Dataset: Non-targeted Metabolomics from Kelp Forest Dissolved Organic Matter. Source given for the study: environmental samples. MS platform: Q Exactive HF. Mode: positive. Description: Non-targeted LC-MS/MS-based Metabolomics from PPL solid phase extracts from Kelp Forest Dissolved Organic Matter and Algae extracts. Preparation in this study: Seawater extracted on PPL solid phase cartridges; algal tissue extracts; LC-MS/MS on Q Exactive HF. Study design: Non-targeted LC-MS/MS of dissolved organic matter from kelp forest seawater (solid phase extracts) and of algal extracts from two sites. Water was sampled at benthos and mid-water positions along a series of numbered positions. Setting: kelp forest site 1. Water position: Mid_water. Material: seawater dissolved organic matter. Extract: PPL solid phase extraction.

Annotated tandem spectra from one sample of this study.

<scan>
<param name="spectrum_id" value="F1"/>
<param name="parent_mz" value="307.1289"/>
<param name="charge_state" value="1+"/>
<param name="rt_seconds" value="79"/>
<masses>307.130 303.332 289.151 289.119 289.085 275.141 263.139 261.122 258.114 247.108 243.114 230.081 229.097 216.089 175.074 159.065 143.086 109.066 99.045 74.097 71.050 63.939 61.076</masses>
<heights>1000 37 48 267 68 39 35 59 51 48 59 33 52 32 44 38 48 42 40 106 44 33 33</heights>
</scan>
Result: Tentative composition C15H19N2O5+. (p = 0.70).
Assigned peaks: 61.076 C2H9N2+ | 71.050 C4H7O+ | 74.097 C4H12N+ | 99.045 C5H7O2+ | 109.066 C7H9O+ | 143.086 C11H11+ | 159.065 C7H11O4+ | 229.097 C13H13N2O2+ loss of C2H6O3 | 230.081 C13H12NO3+ loss of C2H7NO2 | 243.114 C14H15N2O2+ loss of CH2O2 + H2O | 247.108 C13H15N2O3+ loss of C2H4O2 | 263.139 C14H19N2O3+ loss of CO2 | 289.119 C15H17N2O4+ loss of H2O | 307.130 C15H19N2O5+ (precursor)

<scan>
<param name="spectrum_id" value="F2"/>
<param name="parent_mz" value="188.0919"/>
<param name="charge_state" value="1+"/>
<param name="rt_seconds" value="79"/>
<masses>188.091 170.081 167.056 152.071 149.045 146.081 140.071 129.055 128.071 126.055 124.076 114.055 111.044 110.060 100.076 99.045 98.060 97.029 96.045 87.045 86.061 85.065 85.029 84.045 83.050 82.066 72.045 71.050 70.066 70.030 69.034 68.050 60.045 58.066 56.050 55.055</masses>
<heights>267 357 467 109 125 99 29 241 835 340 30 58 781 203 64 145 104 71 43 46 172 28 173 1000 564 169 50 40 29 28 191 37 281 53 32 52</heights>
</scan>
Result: The ion is C8H14NO4+. (p = 1.00).
Assigned peaks: 55.055 C4H7+ | 58.066 C3H8N+ | 60.045 C2H6NO+ | 69.034 C4H5O+ | 71.050 C4H7O+ | 72.045 C3H6NO+ | 82.066 C5H8N+ | 83.050 C5H7O+ | 84.045 C4H6NO+ | 85.029 C4H5O2+ | 86.061 C4H8NO+ | 87.045 C4H7O2+ | 96.045 C5H6NO+ loss of C3H8O3 | 97.029 C5H5O2+ loss of C3H9NO2 | 98.060 C5H8NO+ loss of C3H6O3 | 99.045 C5H7O2+ loss of C3H7NO2 | 100.076 C5H10NO+ loss of C3H4O3 | 110.060 C6H8NO+ loss of C2H6O3 | 111.044 C6H7O2+ loss of C2H7NO2 | 114.055 C5H8NO2+ loss of C3H6O2 | 126.055 C6H8NO2+ loss of C2H6O2 | 128.071 C6H10NO2+ loss of C2H4O2 | 129.055 C6H9O3+ loss of C2H5NO | 146.081 C6H12NO3+ loss of C2H2O | 152.071 C8H10NO2+ loss of 2 H2O | 170.081 C8H12NO3+ loss of H2O | 188.091 C8H14NO4+ (precursor)

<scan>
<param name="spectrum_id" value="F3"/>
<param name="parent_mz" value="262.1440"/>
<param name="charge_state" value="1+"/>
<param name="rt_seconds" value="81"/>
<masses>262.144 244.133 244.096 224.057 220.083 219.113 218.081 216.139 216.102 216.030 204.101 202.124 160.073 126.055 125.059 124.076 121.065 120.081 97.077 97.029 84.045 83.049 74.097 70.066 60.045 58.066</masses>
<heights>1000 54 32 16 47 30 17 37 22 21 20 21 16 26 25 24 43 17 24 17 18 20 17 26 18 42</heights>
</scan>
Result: The ion is C15H20NO3+. (p = 0.98).
Assigned peaks: 58.066 C3H8N+ | 60.045 C2H6NO+ | 70.066 C4H8N+ | 74.097 C4H12N+ | 83.049 C5H7O+ | 84.045 C4H6NO+ | 97.029 C5H5O2+ | 120.081 C8H10N+ | 121.065 C8H9O+ | 124.076 C7H10NO+ | 125.059 C7H9O2+ | 126.055 C6H8NO2+ | 216.102 C13H14NO2+ loss of C2H6O | 216.139 C14H18NO+ loss of CH2O2 | 244.133 C15H18NO2+ loss of H2O | 262.144 C15H20NO3+ (precursor)

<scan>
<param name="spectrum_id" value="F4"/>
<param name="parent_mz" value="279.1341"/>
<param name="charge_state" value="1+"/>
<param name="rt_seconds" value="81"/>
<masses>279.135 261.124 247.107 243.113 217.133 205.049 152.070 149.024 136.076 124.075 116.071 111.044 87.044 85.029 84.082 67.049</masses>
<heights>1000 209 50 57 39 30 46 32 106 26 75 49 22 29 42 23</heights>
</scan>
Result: Tentative composition C14H19N2O4+. (p = 0.61).
Assigned peaks: 84.082 C5H10N+ | 85.029 C4H5O2+ | 87.044 C4H7O2+ | 111.044 C6H7O2+ | 116.071 C5H10NO2+ | 124.075 C7H10NO+ | 136.076 C8H10NO+ | 149.024 C8H5O3+ | 152.070 C8H10NO2+ | 243.113 C14H15N2O2+ loss of 2 H2O | 261.124 C14H17N2O3+ loss of H2O | 279.135 C14H19N2O4+ (precursor)

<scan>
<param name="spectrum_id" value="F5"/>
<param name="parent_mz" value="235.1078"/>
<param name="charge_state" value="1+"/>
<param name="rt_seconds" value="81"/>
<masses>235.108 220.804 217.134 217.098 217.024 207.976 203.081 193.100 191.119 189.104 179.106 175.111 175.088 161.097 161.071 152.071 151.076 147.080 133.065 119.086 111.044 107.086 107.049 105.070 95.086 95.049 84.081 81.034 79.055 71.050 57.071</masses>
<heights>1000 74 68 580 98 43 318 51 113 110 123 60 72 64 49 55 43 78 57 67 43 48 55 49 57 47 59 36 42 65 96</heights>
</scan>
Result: The ion is C12H15N2O3+. (p = 1.00).
Assigned peaks: 57.071 C4H9+ | 71.050 C4H7O+ | 79.055 C6H7+ | 81.034 C5H5O+ | 84.081 C5H10N+ | 95.049 C6H7O+ | 95.086 C7H11+ | 105.070 C8H9+ | 107.049 C7H7O+ | 107.086 C8H11+ | 111.044 C6H7O2+ | 119.086 C9H11+ | 133.065 C9H9O+ | 147.080 C10H11O+ loss of C2H4N2O2 | 151.076 C9H11O2+ loss of C3H4N2O | 152.071 C8H10NO2+ loss of C4H5NO | 161.071 C9H9N2O+ loss of C3H6O2 | 161.097 C11H13O+ loss of CH2N2O2 | 175.088 C10H11N2O+ loss of C2H4O2 | 179.106 C11H15O2+ loss of CN2O | 191.119 C11H15N2O+ loss of CO2 | 203.081 C11H11N2O2+ loss of CH4O | 217.098 C12H13N2O2+ loss of H2O | 235.108 C12H15N2O3+ (precursor)

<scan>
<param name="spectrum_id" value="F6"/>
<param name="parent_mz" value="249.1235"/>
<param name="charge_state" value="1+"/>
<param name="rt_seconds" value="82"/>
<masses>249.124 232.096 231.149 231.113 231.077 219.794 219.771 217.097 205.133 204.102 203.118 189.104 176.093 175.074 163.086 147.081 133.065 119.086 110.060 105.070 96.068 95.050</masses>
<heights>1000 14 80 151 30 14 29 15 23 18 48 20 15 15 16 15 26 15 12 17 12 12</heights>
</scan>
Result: The ion is C13H17N2O3+. (p = 1.00).
Assigned peaks: 95.050 C6H7O+ | 105.070 C8H9+ | 110.060 C6H8NO+ | 119.086 C9H11+ | 133.065 C9H9O+ | 147.081 C10H11O+ | 163.086 C9H11N2O+ loss of C4H6O2 | 189.104 C11H13N2O+ loss of C2H4O2 | 203.118 C12H15N2O+ loss of CH2O2 | 204.102 C12H14NO2+ loss of CH3NO | 217.097 C12H13N2O2+ loss of CH4O | 231.113 C13H15N2O2+ loss of H2O | 249.124 C13H17N2O3+ (precursor)

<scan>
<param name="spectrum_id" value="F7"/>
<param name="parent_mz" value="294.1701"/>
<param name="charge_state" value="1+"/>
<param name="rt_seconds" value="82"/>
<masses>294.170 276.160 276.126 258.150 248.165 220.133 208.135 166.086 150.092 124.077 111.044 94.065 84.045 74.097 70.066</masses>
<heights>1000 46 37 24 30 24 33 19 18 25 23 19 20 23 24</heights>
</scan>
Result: The ion is C16H24NO4+. (p = 0.98).
Assigned peaks: 70.066 C4H8N+ | 74.097 C4H12N+ | 84.045 C4H6NO+ | 94.065 C6H8N+ | 111.044 C6H7O2+ | 124.077 C7H10NO+ | 150.092 C9H12NO+ | 166.086 C9H12NO2+ | 220.133 C13H18NO2+ loss of C3H6O2 | 248.165 C15H22NO2+ loss of CH2O2 | 258.150 C16H20NO2+ loss of 2 H2O | 276.160 C16H22NO3+ loss of H2O | 294.170 C16H24NO4+ (precursor)

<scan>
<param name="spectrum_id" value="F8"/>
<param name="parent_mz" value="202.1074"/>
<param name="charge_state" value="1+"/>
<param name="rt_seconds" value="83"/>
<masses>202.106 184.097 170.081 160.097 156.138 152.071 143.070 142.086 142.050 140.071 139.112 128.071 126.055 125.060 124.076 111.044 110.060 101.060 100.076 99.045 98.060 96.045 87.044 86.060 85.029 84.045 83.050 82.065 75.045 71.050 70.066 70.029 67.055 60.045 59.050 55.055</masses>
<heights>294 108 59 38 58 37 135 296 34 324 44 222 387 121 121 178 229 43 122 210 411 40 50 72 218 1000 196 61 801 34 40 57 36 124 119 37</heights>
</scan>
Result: The ion is C9H16NO4+. (p = 1.00).
Assigned peaks: 59.050 C3H7O+ | 60.045 C2H6NO+ | 70.029 C3H4NO+ | 75.045 C3H7O2+ | 82.065 C5H8N+ | 83.050 C5H7O+ | 84.045 C4H6NO+ | 85.029 C4H5O2+ | 86.060 C4H8NO+ | 87.044 C4H7O2+ | 96.045 C5H6NO+ | 98.060 C5H8NO+ | 99.045 C5H7O2+ | 100.076 C5H10NO+ | 101.060 C5H9O2+ | 110.060 C6H8NO+ loss of C3H8O3 | 111.044 C6H7O2+ loss of C3H9NO2 | 124.076 C7H10NO+ loss of C2H6O3 | 125.060 C7H9O2+ loss of C2H7NO2 | 126.055 C6H8NO2+ loss of C3H8O2 | 128.071 C6H10NO2+ loss of C3H6O2 | 140.071 C7H10NO2+ loss of C2H6O2 | 142.086 C7H12NO2+ loss of C2H4O2 | 143.070 C7H11O3+ loss of C2H5NO | 170.081 C8H12NO3+ loss of CH4O | 184.097 C9H14NO3+ loss of H2O | 202.106 C9H16NO4+ (precursor)

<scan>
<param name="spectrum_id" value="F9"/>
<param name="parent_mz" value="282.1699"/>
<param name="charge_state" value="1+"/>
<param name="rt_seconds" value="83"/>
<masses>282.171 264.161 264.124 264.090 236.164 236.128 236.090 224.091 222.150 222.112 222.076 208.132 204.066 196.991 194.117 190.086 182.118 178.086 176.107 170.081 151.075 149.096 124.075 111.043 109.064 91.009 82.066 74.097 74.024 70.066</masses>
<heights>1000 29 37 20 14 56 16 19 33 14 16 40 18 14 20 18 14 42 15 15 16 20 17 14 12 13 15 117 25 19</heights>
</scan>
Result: The ion is C15H24NO4+. (p = 1.00).
Assigned peaks: 70.066 C4H8N+ | 74.024 C2H4NO2+ | 74.097 C4H12N+ | 82.066 C5H8N+ | 109.064 C7H9O+ | 124.075 C7H10NO+ | 149.096 C10H13O+ | 151.075 C9H11O2+ | 170.081 C8H12NO3+ | 176.107 C11H14NO+ | 178.086 C10H12NO2+ | 182.118 C10H16NO2+ | 222.150 C13H20NO2+ loss of C2H4O2 | 224.091 C11H14NO4+ loss of C4H10 | 264.161 C15H22NO3+ loss of H2O | 282.171 C15H24NO4+ (precursor)

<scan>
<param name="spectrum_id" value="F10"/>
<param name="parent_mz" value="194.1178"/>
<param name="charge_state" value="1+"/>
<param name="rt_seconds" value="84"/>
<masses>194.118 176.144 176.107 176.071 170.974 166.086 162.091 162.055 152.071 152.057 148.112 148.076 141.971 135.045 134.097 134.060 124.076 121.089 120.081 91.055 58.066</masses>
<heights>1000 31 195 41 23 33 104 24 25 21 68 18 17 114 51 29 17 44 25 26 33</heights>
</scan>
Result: The ion is C11H16NO2+. (p = 1.00).
Assigned peaks: 58.066 C3H8N+ | 91.055 C7H7+ | 120.081 C8H10N+ loss of C3H6O2 | 121.089 C8H11N+• | 124.076 C7H10NO+ loss of C4H6O | 134.060 C8H8NO+ loss of C3H8O | 134.097 C9H12N+ loss of C2H4O2 | 135.045 C8H7O2+ loss of C3H9N | 148.076 C9H10NO+ loss of C2H6O | 148.112 C10H14N+ loss of CH2O2 | 152.071 C8H10NO2+ loss of C3H6 | 162.091 C10H12NO+ loss of CH4O | 166.086 C9H12NO2+ loss of C2H4 | 176.107 C11H14NO+ loss of H2O | 194.118 C11H16NO2+ (precursor)

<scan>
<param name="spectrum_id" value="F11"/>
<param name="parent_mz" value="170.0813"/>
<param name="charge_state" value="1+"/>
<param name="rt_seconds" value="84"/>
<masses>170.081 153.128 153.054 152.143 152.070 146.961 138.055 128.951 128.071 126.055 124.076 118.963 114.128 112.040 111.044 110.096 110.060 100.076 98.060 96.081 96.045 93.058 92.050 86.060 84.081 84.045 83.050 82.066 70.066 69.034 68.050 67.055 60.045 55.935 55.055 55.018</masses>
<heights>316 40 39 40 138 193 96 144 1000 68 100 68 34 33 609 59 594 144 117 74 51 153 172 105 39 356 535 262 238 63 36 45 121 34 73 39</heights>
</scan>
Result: The ion is C8H12NO3+. (p = 1.00).
Assigned peaks: 55.055 C4H7+ | 60.045 C2H6NO+ | 67.055 C5H7+ | 69.034 C4H5O+ | 70.066 C4H8N+ | 82.066 C5H8N+ loss of C3H4O3 | 83.050 C5H7O+ loss of C3H5NO2 | 84.045 C4H6NO+ loss of C4H6O2 | 86.060 C4H8NO+ loss of C4H4O2 | 92.050 C6H6N+ loss of C2H6O3 | 93.058 C6H7N+• | 96.045 C5H6NO+ loss of C3H6O2 | 96.081 C6H10N+ loss of C2H2O3 | 98.060 C5H8NO+ loss of C3H4O2 | 100.076 C5H10NO+ loss of C3H2O2 | 110.060 C6H8NO+ loss of C2H4O2 | 111.044 C6H7O2+ loss of C2H5NO | 124.076 C7H10NO+ loss of CH2O2 | 126.055 C6H8NO2+ loss of C2H4O | 128.071 C6H10NO2+ loss of C2H2O | 138.055 C7H8NO2+ loss of CH4O | 152.070 C8H10NO2+ loss of H2O | 170.081 C8H12NO3+ (precursor)

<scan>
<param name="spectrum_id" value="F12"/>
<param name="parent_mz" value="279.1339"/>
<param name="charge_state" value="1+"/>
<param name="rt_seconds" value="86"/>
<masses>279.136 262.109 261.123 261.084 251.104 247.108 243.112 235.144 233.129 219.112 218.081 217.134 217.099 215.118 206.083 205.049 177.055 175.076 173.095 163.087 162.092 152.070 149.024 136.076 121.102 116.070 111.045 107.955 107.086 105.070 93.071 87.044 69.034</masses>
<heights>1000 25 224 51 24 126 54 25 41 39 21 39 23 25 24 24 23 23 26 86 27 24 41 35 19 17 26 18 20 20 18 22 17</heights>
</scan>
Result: The ion is C14H19N2O4+. (p = 0.97).
Assigned peaks: 69.034 C4H5O+ | 87.044 C4H7O2+ | 93.071 C7H9+ | 105.070 C8H9+ | 107.086 C8H11+ | 111.045 C6H7O2+ | 116.070 C5H10NO2+ | 121.102 C9H13+ | 136.076 C8H10NO+ | 149.024 C8H5O3+ | 152.070 C8H10NO2+ | 162.092 C10H12NO+ | 163.087 C9H11N2O+ | 175.076 C11H11O2+ | 177.055 C10H9O3+ | 215.118 C13H15N2O+ loss of CH2O2 + H2O | 217.099 C12H13N2O2+ loss of C2H6O2 | 217.134 C13H17N2O+ loss of CH2O3 | 218.081 C12H12NO3+ loss of C2H7NO | 233.129 C13H17N2O2+ loss of CH2O2 | 235.144 C13H19N2O2+ loss of CO2 | 247.108 C13H15N2O3+ loss of CH4O | 261.123 C14H17N2O3+ loss of H2O | 262.109 C14H16NO4+ loss of NH3 | 279.136 C14H19N2O4+ (precursor)

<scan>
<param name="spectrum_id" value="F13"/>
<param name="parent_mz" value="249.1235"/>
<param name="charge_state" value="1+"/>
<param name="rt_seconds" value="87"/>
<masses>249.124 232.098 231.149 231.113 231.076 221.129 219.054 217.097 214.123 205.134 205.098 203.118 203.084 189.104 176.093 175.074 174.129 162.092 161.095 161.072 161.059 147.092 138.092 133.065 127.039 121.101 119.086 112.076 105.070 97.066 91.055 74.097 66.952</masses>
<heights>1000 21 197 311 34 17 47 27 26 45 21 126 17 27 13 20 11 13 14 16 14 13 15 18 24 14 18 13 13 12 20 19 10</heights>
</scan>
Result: The ion is C13H17N2O3+. (p = 1.00).
Assigned peaks: 74.097 C4H12N+ | 91.055 C7H7+ | 105.070 C8H9+ | 112.076 C6H10NO+ | 119.086 C9H11+ | 121.101 C9H13+ | 127.039 C6H7O3+ | 133.065 C9H9O+ | 138.092 C8H12NO+ | 147.092 C9H11N2+ | 161.072 C9H9N2O+ loss of C4H8O2 | 162.092 C10H12NO+ loss of C3H5NO2 | 189.104 C11H13N2O+ loss of C2H4O2 | 203.118 C12H15N2O+ loss of CH2O2 | 205.098 C11H13N2O2+ loss of C2H4O | 205.134 C12H17N2O+ loss of CO2 | 217.097 C12H13N2O2+ loss of CH4O | 221.129 C12H17N2O2+ loss of CO | 231.113 C13H15N2O2+ loss of H2O | 232.098 C13H14NO3+ loss of NH3 | 249.124 C13H17N2O3+ (precursor)

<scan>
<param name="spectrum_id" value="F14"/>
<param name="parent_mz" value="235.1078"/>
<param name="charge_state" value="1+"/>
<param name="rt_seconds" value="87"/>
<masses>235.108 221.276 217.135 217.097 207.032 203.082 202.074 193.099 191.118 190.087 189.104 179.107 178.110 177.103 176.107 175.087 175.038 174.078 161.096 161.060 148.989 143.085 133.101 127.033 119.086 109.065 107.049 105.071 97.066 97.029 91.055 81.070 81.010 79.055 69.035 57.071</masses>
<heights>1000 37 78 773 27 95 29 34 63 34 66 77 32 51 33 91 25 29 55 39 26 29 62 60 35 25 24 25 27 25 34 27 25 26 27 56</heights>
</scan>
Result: The ion is C12H15N2O3+. (p = 1.00).
Assigned peaks: 57.071 C4H9+ | 91.055 C7H7+ | 119.086 C9H11+ | 133.101 C10H13+ | 161.060 C10H9O2+ loss of C2H6N2O | 161.096 C11H13O+ loss of CH2N2O2 | 175.087 C10H11N2O+ loss of C2H4O2 | 176.107 C11H14NO+ loss of CHNO2 | 177.103 C10H13N2O+ loss of C2H2O2 | 179.107 C11H15O2+ loss of CN2O | 190.087 C11H12NO2+ loss of CH3NO | 191.118 C11H15N2O+ loss of CO2 | 203.082 C11H11N2O2+ loss of CH4O | 217.097 C12H13N2O2+ loss of H2O | 235.108 C12H15N2O3+ (precursor)

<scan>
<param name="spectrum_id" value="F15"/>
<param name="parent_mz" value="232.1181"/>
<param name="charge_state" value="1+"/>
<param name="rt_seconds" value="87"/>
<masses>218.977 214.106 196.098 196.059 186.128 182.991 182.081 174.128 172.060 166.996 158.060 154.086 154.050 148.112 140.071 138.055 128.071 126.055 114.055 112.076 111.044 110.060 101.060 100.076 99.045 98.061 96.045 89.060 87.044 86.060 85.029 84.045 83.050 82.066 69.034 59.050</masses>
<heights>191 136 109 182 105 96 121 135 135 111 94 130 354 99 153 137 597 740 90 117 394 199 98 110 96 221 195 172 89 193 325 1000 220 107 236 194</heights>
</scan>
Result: The ion is C10H18NO5+. (p = 0.99).
Assigned peaks: 59.050 C3H7O+ | 69.034 C4H5O+ | 82.066 C5H8N+ | 83.050 C5H7O+ | 84.045 C4H6NO+ | 85.029 C4H5O2+ | 86.060 C4H8NO+ | 87.044 C4H7O2+ | 89.060 C4H9O2+ | 96.045 C5H6NO+ | 98.061 C5H8NO+ | 99.045 C5H7O2+ | 100.076 C5H10NO+ | 101.060 C5H9O2+ | 110.060 C6H8NO+ | 111.044 C6H7O2+ | 112.076 C6H10NO+ | 114.055 C5H8NO2+ | 126.055 C6H8NO2+ | 128.071 C6H10NO2+ | 138.055 C7H8NO2+ loss of C3H10O3 | 140.071 C7H10NO2+ loss of C3H8O3 | 154.050 C7H8NO3+ loss of C3H10O2 | 154.086 C8H12NO2+ loss of C2H6O3 | 172.060 C7H10NO4+ loss of C3H8O | 196.098 C10H14NO3+ loss of 2 H2O

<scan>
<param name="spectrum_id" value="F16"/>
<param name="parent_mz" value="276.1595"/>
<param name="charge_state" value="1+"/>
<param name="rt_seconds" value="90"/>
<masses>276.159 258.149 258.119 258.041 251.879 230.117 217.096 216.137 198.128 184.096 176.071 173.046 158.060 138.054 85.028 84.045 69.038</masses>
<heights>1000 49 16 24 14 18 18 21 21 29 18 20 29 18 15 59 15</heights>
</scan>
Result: The ion is C16H22NO3+. (p = 0.95).
Assigned peaks: 84.045 C4H6NO+ | 85.028 C4H5O2+ | 138.054 C7H8NO2+ | 158.060 C10H8NO+ | 176.071 C10H10NO2+ | 198.128 C14H16N+ loss of C2H6O3 | 258.149 C16H20NO2+ loss of H2O | 276.159 C16H22NO3+ (precursor)

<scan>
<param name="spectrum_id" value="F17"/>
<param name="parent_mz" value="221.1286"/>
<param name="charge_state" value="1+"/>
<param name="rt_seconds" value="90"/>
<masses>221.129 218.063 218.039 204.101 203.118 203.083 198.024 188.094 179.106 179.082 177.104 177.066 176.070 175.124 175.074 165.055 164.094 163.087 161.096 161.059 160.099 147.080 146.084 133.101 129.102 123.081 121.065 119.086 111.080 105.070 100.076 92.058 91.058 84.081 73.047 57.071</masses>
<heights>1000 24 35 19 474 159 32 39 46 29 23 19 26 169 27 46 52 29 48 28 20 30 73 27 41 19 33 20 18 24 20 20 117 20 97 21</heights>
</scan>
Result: The ion is C12H17N2O2+. (p = 1.00).
Assigned peaks: 57.071 C4H9+ | 84.081 C5H10N+ | 100.076 C5H10NO+ | 105.070 C8H9+ | 119.086 C9H11+ | 121.065 C8H9O+ | 129.102 C6H13N2O+ loss of C6H4O | 133.101 C10H13+ loss of C2H4N2O2 | 146.084 C9H10N2+• | 147.080 C10H11O+ loss of C2H6N2O | 161.059 C10H9O2+ loss of C2H8N2 | 161.096 C11H13O+ loss of CH4N2O | 163.087 C9H11N2O+ loss of C3H6O | 164.094 C9H12N2O+• | 175.124 C11H15N2+ loss of CH2O2 | 176.070 C10H10NO2+ loss of C2H7N | 177.104 C10H13N2O+ loss of C2H4O | 179.082 C9H11N2O2+ loss of C3H6 | 203.118 C12H15N2O+ loss of H2O | 221.129 C12H17N2O2+ (precursor)

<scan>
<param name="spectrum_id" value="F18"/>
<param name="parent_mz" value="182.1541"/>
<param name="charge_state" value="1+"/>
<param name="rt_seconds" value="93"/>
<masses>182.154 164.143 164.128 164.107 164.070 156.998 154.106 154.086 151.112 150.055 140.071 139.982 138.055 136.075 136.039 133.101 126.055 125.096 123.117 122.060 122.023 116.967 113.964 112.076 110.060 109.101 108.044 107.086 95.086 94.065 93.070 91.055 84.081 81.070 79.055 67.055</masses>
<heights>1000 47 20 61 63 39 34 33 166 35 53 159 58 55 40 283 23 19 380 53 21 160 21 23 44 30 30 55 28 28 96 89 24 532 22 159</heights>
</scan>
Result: The ion is C11H20NO+. (p = 1.00).
Assigned peaks: 67.055 C5H7+ | 79.055 C6H7+ | 81.070 C6H9+ | 84.081 C5H10N+ loss of C6H10O | 91.055 C7H7+ loss of C4H13NO | 93.070 C7H9+ loss of C4H11NO | 94.065 C6H8N+ loss of C5H12O | 95.086 C7H11+ loss of C4H9NO | 107.086 C8H11+ loss of C3H9NO | 109.101 C8H13+ loss of C3H7NO | 110.060 C6H8NO+ loss of C5H12 | 112.076 C6H10NO+ loss of C5H10 | 123.117 C9H15+ loss of C2H5NO | 133.101 C10H13+ loss of CH7NO | 151.112 C10H15O+ loss of CH5N | 164.143 C11H18N+ loss of H2O | 182.154 C11H20NO+ (precursor)
